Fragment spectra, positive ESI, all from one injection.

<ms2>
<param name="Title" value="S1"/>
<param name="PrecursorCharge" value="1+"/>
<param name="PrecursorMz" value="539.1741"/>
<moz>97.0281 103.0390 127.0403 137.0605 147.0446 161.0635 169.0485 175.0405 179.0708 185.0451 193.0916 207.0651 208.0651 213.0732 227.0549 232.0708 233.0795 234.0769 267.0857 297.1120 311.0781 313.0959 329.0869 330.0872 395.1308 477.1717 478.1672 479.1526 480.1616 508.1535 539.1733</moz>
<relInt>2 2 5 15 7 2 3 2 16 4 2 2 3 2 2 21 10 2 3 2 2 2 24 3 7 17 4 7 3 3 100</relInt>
<label>"C5H5O2+" "C4H7O3+" "C6H7O3+" "C8H9O2+" "C9H7O2+" "" "C6H10NaO4+" "C10H7O3+" "C10H11O3+" "C8H9O5+" "" "" "" "C8H14NaO5+" "" "C11H13NaO4+•" "C11H14NaO4+" "" "C11H16NaO6+" "C16H18NaO4+" "C14H15O8+" "" "" "" "C17H24NaO9+" "" "" "C21H28NaO11+ (C2H4O2 lost)" "C21H29NaO11+•" "" "C23H32NaO13+ (precursor)"</label>
</ms2>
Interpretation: Ion C23H32NaO13+, likely [M+Na]+ of C23H32O13; structure open. Confidence 0.95. tR 206 s.
Structure candidates for C23H32O13 [M+Na]+, most likely first: COc1cc(C=CCO)cc(OC)c1OC1OC(COC(=O)CC(C)(O)CC(=O)O)C(O)C(O)C1O (0.51) | COC(=O)CCc1ccc(OC)cc1OC1OC(COC(=O)CC(C)(O)CC(=O)O)C(O)C(O)C1O (0.10) | other (0.39)

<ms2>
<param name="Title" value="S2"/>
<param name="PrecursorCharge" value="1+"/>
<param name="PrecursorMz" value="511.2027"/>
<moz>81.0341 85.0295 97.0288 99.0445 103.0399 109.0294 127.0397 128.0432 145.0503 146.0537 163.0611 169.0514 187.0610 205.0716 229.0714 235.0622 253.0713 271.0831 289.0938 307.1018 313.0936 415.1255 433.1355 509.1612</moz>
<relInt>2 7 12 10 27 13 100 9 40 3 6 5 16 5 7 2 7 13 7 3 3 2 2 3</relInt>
<label>"" "C4H5O2+" "C5H5O2+" "C5H7O2+" "C4H7O3+" "C6H5O2+" "C6H7O3+" "" "C6H9O4+" "" "C6H11O5+" "C8H9O4+" "C8H11O5+" "C8H13O6+" "C10H13O6+" "" "C12H13O6+" "C12H15O7+" "C12H17O8+" "" "" "" "" ""</label>
</ms2>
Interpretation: Ion C21H35O14+, likely [M+H]+ of C21H34O14; structure open. Likely class: Saccharolipids. Confidence 0.97. tR 211 s.

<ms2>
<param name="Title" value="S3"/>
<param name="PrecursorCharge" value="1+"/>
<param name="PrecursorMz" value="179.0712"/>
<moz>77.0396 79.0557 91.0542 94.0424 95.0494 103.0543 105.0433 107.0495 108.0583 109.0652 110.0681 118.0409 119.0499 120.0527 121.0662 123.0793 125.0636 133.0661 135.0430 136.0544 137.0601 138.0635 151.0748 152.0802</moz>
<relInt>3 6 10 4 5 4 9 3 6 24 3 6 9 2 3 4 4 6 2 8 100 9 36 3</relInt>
<label>"" "C6H7+" "C7H7+ (C3H4O3 lost)" "" "C6H7O+ (C4H4O2 lost)" "C8H7+ (C2H4O3 lost)" "" "" "" "C7H9O+ (C3H2O2 lost)" "" "" "C8H7O+ (C2H4O2 lost)" "" "" "" "" "C9H9O+ (CH2O2 lost)" "" "" "C8H9O2+ (C2H2O lost)" "" "" ""</label>
</ms2>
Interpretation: Composition C10H11O3+; not identified further. Confidence 1.00. May be an in-source fragment of S1. tR 202 s.

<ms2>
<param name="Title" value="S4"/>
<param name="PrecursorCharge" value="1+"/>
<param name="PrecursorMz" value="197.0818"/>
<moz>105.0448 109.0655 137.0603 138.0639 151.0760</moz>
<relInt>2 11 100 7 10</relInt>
<label>"" "C7H9O+ (C3H4O3 lost)" "C8H9O2+ (C2H4O2 lost)" "" "C9H11O2+ (CH2O2 lost)"</label>
</ms2>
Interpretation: Composition C10H13O4+; not identified further. Confidence 1.00. tR 202 s.

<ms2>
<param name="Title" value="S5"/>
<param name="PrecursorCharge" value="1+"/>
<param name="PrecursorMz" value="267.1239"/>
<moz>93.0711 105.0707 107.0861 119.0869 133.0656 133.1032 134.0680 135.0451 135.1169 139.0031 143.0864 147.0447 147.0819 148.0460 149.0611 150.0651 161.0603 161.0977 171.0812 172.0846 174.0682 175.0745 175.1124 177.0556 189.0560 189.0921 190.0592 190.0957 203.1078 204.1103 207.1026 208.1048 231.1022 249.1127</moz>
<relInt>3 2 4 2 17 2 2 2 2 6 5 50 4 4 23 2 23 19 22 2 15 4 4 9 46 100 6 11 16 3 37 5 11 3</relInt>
<label>"" "" "" "" "C9H9O+" "" "" "" "" "" "C11H11+" "C9H7O2+" "C10H11O+" "" "C9H9O2+" "" "C10H9O2+" "C11H13O+" "C12H11O+ (C2H8O4 lost)" "" "C11H10O2+•" "" "" "C10H9O3+ (C4H10O2 lost)" "C11H9O3+ (C3H10O2 lost)" "C12H13O2+ (C2H6O3 lost)" "" "" "C13H15O2+ (CH2O2 + H2O lost)" "" "C12H15O3+ (C2H4O2 lost)" "" "C14H15O3+ (2 H2O lost)" ""</label>
</ms2>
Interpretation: Composition C14H19O5+; not identified further. Likely class: Coumarans. Confidence 1.00. tR 211 s.

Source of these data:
Source given for the study: food metagenome
Mass spectrometer: maXis
Sample: food category: food_source_plant; extract: ethanol-water (19:1); material: Lime_raw; setting: solid material, frozen; method: C18 reverse phase UHPLC, ESI positive, Bruker maXis impact HD
Dataset: GFOP - Food - Beverage - Data set 1
Keywords: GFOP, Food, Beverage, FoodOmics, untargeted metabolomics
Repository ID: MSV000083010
